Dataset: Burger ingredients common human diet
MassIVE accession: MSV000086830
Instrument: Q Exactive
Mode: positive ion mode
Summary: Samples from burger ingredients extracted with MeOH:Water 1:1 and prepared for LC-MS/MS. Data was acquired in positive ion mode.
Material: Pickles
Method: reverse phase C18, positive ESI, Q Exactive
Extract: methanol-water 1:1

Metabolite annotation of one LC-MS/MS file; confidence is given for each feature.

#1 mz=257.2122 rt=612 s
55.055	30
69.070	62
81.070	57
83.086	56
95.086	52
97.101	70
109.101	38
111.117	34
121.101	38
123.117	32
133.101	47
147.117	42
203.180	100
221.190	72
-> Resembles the [M+H]+ spectrum of 16-hydroxypalmitic acid (O=C(O)CCCCCCCCCCCCCCCO, m/z 273.2424); the precursor differs by -CH4. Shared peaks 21, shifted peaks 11. Formula C15H28O3, [M+H]+. Treat the relationship as a lead only.
Peaks: 221.190 C15H25O+ (2 H2O lost); 203.180 C15H23+ (3 H2O lost); 123.117 C9H15+; 111.117 C8H15+; 109.101 C8H13+; 97.101 C7H13+; 95.086 C7H11+; 83.086 C6H11+; 81.070 C6H9+; 69.070 C5H9+; 55.055 C4H7+

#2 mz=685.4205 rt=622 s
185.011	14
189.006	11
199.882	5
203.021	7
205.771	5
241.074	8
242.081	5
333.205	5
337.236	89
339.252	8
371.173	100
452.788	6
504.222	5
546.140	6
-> Unknown.

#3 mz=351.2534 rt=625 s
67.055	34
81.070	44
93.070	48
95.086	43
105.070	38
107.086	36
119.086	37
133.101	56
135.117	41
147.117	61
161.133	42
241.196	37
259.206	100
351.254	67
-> Ion formula C21H35O4+; adduct and structure open.
Peaks: 351.254 C21H35O4+ (precursor); 259.206 C18H27O+ (C3H8O3 lost); 241.196 C18H25+; 161.133 C12H17+; 147.117 C11H15+; 119.086 C9H11+; 107.086 C8H11+; 105.070 C8H9+; 95.086 C7H11+; 93.070 C7H9+; 81.070 C6H9+; 67.055 C5H7+

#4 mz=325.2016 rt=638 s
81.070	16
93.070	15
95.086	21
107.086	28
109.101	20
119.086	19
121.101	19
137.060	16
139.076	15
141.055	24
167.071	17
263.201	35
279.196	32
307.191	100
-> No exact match. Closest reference: FA 18:2;O3 ([M+H-2H2O]+ 293.2111), shifted by +31.9898 (+O2). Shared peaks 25, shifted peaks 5. That gives C18H29O5+. The formula is firmer than the structure.
Peaks: 307.191 C18H27O4+ (H2O lost); 279.196 C17H27O3+ (CH2O2 lost); 167.071 C9H11O3+; 141.055 C7H9O3+; 139.076 C8H11O2+; 137.060 C8H9O2+; 119.086 C9H11+; 109.101 C8H13+; 107.086 C8H11+; 95.086 C7H11+; 93.070 C7H9+; 81.070 C6H9+

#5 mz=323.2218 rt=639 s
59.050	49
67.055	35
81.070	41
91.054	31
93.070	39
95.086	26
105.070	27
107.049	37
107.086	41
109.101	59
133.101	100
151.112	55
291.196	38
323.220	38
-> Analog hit: FA 18:3;O2 | [M+H-H2O]+ | delta +30.0106 | +CH2O. (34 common, 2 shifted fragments) Ion formula C19H31O4+. The scaffold is a hypothesis.
Peaks: 323.220 C19H31O4+ (precursor); 151.112 C10H15O+; 109.101 C8H13+; 107.086 C8H11+; 107.049 C7H7O+; 105.070 C8H9+; 95.086 C7H11+; 93.070 C7H9+; 91.054 C7H7+; 81.070 C6H9+; 67.055 C5H7+

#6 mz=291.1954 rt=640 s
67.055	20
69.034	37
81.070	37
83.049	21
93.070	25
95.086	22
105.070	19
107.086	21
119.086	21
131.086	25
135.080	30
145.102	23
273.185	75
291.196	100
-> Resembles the [M+H-H2O]+ spectrum of Prostaglandin A1 (CCCCCC(O)C=CC1C=CC(=O)C1CCCCCCC(=O)O, m/z 319.2268); the precursor differs by -C2H4. 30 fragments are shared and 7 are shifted. Ion formula C18H27O3+. The link is tentative. Possibly an in-source product of 5.
Peaks: 291.196 C18H27O3+ (precursor); 273.185 C18H25O2+ (H2O lost); 145.102 C11H13+; 135.080 C9H11O+; 131.086 C10H11+; 119.086 C9H11+; 107.086 C8H11+; 105.070 C8H9+; 95.086 C7H11+; 93.070 C7H9+; 81.070 C6H9+; 67.055 C5H7+

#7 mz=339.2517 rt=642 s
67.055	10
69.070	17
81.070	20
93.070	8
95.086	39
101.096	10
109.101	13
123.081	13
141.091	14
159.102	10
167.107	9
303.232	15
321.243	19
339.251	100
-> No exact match. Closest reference: FA 18:2;O ([M+H]+ 297.2424), shifted by +42.0106 (+C2H2O). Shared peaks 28, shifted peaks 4. Formula C20H34O4, [M+H]+. Treat the relationship as a lead only.
Peaks: 339.251 C20H35O4+ (precursor); 321.243 C20H33O3+ (H2O lost); 303.232 C20H31O2+ (2 H2O lost); 167.107 C10H15O2+; 141.091 C8H13O2+; 123.081 C8H11O+; 109.101 C8H13+; 95.086 C7H11+; 93.070 C7H9+; 81.070 C6H9+; 69.070 C5H9+; 67.055 C5H7+

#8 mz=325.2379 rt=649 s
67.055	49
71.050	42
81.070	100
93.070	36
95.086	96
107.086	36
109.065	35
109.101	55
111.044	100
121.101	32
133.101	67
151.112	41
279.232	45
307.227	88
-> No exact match. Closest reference: FA 18:3;O ([M+H]+ 295.2268), shifted by +30.0106 (+CH2O). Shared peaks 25, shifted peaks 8. So [M+H]+ of C19H32O4. Treat the relationship as a lead only.
Peaks: 307.227 C19H31O3+ (H2O lost); 279.232 C18H31O2+ (CH2O2 lost); 151.112 C10H15O+; 111.044 C6H7O2+; 109.101 C8H13+; 109.065 C7H9O+; 107.086 C8H11+; 95.086 C7H11+; 93.070 C7H9+; 81.070 C6H9+; 67.055 C5H7+

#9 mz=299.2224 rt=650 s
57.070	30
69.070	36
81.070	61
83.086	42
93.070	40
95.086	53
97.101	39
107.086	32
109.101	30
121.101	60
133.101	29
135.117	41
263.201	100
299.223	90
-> Ion formula C17H31O4+; adduct and structure open.
Peaks: 299.223 C17H31O4+ (precursor); 263.201 C17H27O2+ (2 H2O lost); 109.101 C8H13+; 107.086 C8H11+; 97.101 C7H13+; 95.086 C7H11+; 93.070 C7H9+; 83.086 C6H11+; 81.070 C6H9+; 69.070 C5H9+; 57.070 C4H9+

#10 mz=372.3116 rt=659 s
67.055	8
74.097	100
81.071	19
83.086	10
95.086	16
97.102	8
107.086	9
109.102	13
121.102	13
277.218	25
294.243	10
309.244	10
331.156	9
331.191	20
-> Ion formula C21H42NO4+; adduct and structure open.
Peaks: 309.244 C19H33O3+ (C2H9NO lost); 294.243 C18H32NO2+ (C3H10O2 lost); 109.102 C8H13+; 107.086 C8H11+; 97.102 C7H13+; 95.086 C7H11+; 83.086 C6H11+; 81.071 C6H9+; 67.055 C5H7+

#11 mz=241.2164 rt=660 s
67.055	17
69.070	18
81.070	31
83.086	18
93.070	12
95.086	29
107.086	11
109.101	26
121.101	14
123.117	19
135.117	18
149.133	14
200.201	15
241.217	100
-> Level 3: related to FA 18:2;O, with -C3H4O (-56.0262 Da). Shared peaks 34, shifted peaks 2. Likely C15H28O2, observed as [M+H]+. The formula is firmer than the structure.
Peaks: 241.217 C15H29O2+ (precursor); 123.117 C9H15+; 109.101 C8H13+; 107.086 C8H11+; 95.086 C7H11+; 93.070 C7H9+; 83.086 C6H11+; 81.070 C6H9+; 69.070 C5H9+; 67.055 C5H7+

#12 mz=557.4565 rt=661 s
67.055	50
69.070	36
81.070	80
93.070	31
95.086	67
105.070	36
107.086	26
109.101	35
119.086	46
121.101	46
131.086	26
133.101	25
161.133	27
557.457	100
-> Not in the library, but it fragments like DG 36:6 offset by -56.0262 = -C3H4O. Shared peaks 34, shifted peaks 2. So [M+H]+ of C36H60O4. The formula is firmer than the structure.
Peaks: 557.457 C36H61O4+ (precursor); 161.133 C12H17+; 131.086 C10H11+; 119.086 C9H11+; 109.101 C8H13+; 107.086 C8H11+; 105.070 C8H9+; 95.086 C7H11+; 93.070 C7H9+; 81.070 C6H9+; 69.070 C5H9+; 67.055 C5H7+

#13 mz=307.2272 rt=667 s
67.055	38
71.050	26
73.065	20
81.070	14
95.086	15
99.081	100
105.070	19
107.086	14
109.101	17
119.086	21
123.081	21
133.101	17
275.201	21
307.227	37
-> Ion formula C19H31O3+; adduct and structure open.
Peaks: 307.227 C19H31O3+ (precursor); 275.201 C18H27O2+ (CH4O lost); 123.081 C8H11O+; 119.086 C9H11+; 109.101 C8H13+; 107.086 C8H11+; 105.070 C8H9+; 99.081 C6H11O+; 95.086 C7H11+; 81.070 C6H9+; 73.065 C4H9O+; 71.050 C4H7O+; 67.055 C5H7+

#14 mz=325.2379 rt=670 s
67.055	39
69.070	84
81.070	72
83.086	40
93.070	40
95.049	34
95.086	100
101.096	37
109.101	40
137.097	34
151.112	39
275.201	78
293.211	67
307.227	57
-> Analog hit: FA 18:3;O | [M+H]+ | delta +30.0106 | +CH2O. (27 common, 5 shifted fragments) Likely C19H32O4, observed as [M+H]+. The scaffold is a hypothesis.
Peaks: 307.227 C19H31O3+ (H2O lost); 151.112 C10H15O+; 137.097 C9H13O+; 109.101 C8H13+; 101.096 C6H13O+; 95.086 C7H11+; 95.049 C6H7O+; 93.070 C7H9+; 83.086 C6H11+; 81.070 C6H9+; 69.070 C5H9+; 67.055 C5H7+

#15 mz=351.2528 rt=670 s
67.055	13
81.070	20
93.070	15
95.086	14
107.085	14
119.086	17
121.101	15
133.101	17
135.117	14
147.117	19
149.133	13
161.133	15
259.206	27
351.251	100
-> Not annotated.

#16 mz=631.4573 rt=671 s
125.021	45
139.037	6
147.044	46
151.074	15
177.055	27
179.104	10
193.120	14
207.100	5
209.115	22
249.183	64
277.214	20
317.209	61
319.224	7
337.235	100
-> Unassigned.

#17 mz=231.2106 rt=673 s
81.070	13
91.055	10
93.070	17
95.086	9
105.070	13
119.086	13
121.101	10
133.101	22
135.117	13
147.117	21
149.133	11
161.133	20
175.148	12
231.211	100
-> Ion formula C17H27+; adduct and structure open.
Peaks: 231.211 C17H27+ (precursor); 175.148 C13H19+ (C4H8 lost); 161.133 C12H17+ (C5H10 lost); 149.133 C11H17+ (C6H10 lost); 147.117 C11H15+ (C6H12 lost); 119.086 C9H11+; 105.070 C8H9+; 95.086 C7H11+; 93.070 C7H9+; 91.055 C7H7+; 81.070 C6H9+

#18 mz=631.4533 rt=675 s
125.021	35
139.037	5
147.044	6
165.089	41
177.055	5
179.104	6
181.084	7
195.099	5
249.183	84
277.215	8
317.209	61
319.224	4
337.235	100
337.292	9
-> Unknown.

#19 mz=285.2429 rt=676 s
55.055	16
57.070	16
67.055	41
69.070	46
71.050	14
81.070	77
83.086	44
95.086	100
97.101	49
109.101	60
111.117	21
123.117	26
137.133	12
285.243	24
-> Ion formula C17H33O3+; adduct and structure open.
Peaks: 285.243 C17H33O3+ (precursor); 137.133 C10H17+; 123.117 C9H15+; 111.117 C8H15+; 109.101 C8H13+; 97.101 C7H13+; 95.086 C7H11+; 83.086 C6H11+; 81.070 C6H9+; 71.050 C4H7O+; 69.070 C5H9+; 67.055 C5H7+; 57.070 C4H9+; 55.055 C4H7+

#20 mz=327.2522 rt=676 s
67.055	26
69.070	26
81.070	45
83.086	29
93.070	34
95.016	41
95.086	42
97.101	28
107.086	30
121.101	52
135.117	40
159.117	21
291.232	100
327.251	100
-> Tentative: Neodihydroprotolichesterinic acid (C19H34O4, [M+H]+), CC1C(=O)OC(CCCCCCCCCC(C)(C)C)C1C(=O)O, or a close isomer. The isomer Nephromopsic acid (CCCCCCCCCCCCCC1OC(=O)C(C)C1C(=O)O) fits about as well.
Peaks: 327.251 C19H35O4+ (precursor); 291.232 C19H31O2+ (2 H2O lost); 107.086 C8H11+; 97.101 C7H13+; 95.086 C7H11+; 93.070 C7H9+; 83.086 C6H11+; 81.070 C6H9+; 69.070 C5H9+; 67.055 C5H7+
